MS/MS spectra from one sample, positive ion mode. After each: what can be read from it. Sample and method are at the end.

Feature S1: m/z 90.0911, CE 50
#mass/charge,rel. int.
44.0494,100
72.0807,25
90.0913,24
C4H12NO+; most likely C4H11NO as [M+H]+. No structure assigned. Class: Organonitrogen compounds. It comes off at 9.1 min.
Annotated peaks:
  44.0494: C2H6N+ (loss of C2H6O)
  72.0807: C4H10N+ (loss of H2O)
  90.0913: precursor
Structure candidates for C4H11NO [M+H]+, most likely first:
  Dimethylethanolamine, CN(C)CCO, p=40%
  2-(ethylamino)ethanol, CCNCCO, p=12%
  3-(methylamino)propan-1-ol, CNCCCO, p=4%
  none of these, p=44%

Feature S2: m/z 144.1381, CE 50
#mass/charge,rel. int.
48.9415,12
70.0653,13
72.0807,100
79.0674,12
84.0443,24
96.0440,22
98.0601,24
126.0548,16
The ion is C8H18NO+. It comes off at 9.1 min.
Annotated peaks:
  70.0653: C4H8N+ (loss of C4H10O)
  72.0807: C4H10N+ (loss of C4H8O)

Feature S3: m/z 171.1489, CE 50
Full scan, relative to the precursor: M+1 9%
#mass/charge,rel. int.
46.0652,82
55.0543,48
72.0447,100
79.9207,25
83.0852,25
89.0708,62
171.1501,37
Best structure, with high confidence: 3-Cyclohexyl-1,1-dimethylurea, CN(C)C(=O)NC1CCCCC1 (C9H18N2O, [M+H]+). Class: Organic carbonic acids and derivatives. It comes off at 9.1 min.
Annotated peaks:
  46.0652: C2H8N+
  55.0543: C4H7+
  72.0447: C3H6NO+ (loss of C6H13N)
  83.0852: C6H11+ (piece *C1CCCCC1)
  89.0708: C3H9N2O+ (loss of C6H10)
  171.1501: precursor
Structure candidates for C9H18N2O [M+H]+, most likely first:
  3-Cyclohexyl-1,1-dimethylurea, CN(C)C(=O)NC1CCCCC1, p=92%
  none of these, p=8%

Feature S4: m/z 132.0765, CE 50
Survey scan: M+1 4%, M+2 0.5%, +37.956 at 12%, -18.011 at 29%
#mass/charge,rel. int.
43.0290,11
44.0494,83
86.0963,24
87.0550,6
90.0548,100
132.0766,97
Neutral formula C4H9N3O2 ([M+H]+); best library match Creatine, SMILES CN(CC(=O)O)C(=N)N. Isomers are not excluded. Class: Carboxylic acids and derivatives. It comes off at 9.2 min.
Annotated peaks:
  44.0494: C2H6N+ (loss of C2H4N2O2)
  87.0550: C3H7N2O+ (loss of CH3NO)
  90.0548: C3H8NO2+ (loss of CH2N2)
  132.0766: precursor

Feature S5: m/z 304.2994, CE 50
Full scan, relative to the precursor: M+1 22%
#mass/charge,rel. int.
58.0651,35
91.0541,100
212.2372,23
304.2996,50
The ion is C21H38N+. Class: Benzene and substituted derivatives. It comes off at 9.2 min.
Annotated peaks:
  58.0651: C3H8N+
  91.0541: C7H7+
  212.2372: C14H30N+ (loss of C7H8)
  304.2996: precursor

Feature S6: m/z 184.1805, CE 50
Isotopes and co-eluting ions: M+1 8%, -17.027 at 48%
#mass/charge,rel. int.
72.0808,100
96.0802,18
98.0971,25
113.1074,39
C10H22N3+; most likely C10H21N3 as [M+H]+. No structure assigned. It comes off at 9.2 min.
Annotated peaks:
  72.0808: C4H10N+
  96.0802: C6H10N+ (loss of C4H12N2)
  98.0971: C6H12N+ (loss of C4H10N2)
  113.1074: C6H13N2+ (loss of C4H9N)
Structure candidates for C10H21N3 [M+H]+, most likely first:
  N'-(3,4,5,6-tetrahydro-2H-azepin-7-yl)butane-1,4-diamine, NCCCCNC1=NCCCCC1, p=18%
  none of these, p=82%

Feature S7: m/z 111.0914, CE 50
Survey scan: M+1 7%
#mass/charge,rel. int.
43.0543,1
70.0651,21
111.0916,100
The ion is C6H11N2+. It comes off at 9.2 min.
Annotated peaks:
  43.0543: C3H7+ (loss of C3H4N2)
  70.0651: C4H8N+ (loss of C2H3N)
  111.0916: precursor

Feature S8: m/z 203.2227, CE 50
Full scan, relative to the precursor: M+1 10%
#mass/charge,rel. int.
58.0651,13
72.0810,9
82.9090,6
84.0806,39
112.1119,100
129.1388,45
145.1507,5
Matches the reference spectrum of Spermine. Formula C10H26N4, ion [M+H]+, structure NCCCNCCCCNCCCN. (Organic nitrogen compounds > Organonitrogen compounds). It comes off at 9.2 min.
Annotated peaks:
  58.0651: C3H8N+
  72.0810: C4H10N+
  84.0806: C5H10N+
  129.1388: C7H17N2+ (piece *CCCCNCCCN)

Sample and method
Source: Homo sapiens (uninfected)
Instrument: Thermo Orbitrap Exploris 240
This injection: treatment: vehicle (DMSO); material: red blood cells; time: 8 h; health: uninfected; chromatography: HILIC; Atlantis Premier BEH Z-HILIC (100 x 2.1mm, 1.7um)
Data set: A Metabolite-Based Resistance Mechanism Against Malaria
